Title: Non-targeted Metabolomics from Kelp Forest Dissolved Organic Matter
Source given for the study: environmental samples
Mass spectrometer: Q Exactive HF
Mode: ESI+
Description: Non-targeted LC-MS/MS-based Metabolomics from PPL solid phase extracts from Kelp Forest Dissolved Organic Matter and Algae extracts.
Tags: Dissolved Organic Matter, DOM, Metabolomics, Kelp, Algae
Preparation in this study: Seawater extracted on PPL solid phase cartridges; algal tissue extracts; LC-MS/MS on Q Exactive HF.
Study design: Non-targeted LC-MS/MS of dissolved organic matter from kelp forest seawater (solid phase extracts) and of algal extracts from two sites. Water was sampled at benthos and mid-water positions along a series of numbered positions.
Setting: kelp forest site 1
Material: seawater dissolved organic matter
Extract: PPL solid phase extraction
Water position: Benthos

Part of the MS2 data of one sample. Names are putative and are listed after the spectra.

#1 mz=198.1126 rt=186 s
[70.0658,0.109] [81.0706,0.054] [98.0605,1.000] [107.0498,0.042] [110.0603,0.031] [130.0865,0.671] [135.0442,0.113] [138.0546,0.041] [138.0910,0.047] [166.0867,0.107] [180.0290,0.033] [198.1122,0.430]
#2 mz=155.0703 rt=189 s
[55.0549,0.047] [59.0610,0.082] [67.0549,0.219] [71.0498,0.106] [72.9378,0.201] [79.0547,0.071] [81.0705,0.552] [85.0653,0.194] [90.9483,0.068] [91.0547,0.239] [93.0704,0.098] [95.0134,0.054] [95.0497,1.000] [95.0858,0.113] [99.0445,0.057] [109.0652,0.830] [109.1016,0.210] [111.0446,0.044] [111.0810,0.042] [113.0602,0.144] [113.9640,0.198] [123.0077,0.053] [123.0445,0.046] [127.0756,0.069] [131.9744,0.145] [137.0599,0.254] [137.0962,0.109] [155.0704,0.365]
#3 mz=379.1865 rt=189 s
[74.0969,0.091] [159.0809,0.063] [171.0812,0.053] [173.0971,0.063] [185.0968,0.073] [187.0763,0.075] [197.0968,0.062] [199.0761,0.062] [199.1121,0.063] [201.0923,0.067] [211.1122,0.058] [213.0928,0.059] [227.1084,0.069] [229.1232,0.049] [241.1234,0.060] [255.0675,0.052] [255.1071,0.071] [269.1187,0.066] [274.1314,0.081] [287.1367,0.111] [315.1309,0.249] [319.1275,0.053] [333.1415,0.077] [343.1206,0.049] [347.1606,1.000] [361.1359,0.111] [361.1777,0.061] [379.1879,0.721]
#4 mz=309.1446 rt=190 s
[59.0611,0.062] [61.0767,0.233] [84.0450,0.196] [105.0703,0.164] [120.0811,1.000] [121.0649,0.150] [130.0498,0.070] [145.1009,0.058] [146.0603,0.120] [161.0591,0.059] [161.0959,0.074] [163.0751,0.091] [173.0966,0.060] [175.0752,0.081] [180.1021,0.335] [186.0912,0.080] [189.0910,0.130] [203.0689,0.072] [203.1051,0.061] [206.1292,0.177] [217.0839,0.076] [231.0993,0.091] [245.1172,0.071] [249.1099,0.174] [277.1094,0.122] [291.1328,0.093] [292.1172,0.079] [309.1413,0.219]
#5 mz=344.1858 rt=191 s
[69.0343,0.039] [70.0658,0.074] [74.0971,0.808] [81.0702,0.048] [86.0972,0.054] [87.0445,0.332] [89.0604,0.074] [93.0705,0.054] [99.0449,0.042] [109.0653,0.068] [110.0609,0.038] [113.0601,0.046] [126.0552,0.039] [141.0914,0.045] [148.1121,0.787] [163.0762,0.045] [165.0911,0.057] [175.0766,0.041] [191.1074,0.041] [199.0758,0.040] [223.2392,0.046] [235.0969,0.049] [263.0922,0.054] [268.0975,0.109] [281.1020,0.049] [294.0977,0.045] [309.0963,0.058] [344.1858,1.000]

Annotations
1 (198.1126): The ion is C10H16NO3+.
2 (155.0703): Fragments: 137.0599 C8H9O2+, 109.0652 C7H9O+, 95.0497 C6H7O+, 81.0705 C6H9+. The ion is C8H11O3+.
3 (379.1865): Formula C19H26N2O6 ([M+H]+), rings plus double bonds: 8. No structure assigned.
4 (309.1446): Fragment formulas: 180.1021 C10H14NO2+, 120.0811 C8H10N+. C15H21N2O5+; most likely C15H20N2O5 as [M+H]+. No structure assigned. Class: Carboxylic acids and derivatives.
Ranked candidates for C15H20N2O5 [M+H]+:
- COC(=O)C(Cc1ccccc1)NC(=O)CCC(N)C(=O)O (in silico), p=21%
- something else, p=79%
5 (344.1858): The ion is C20H26NO4+.
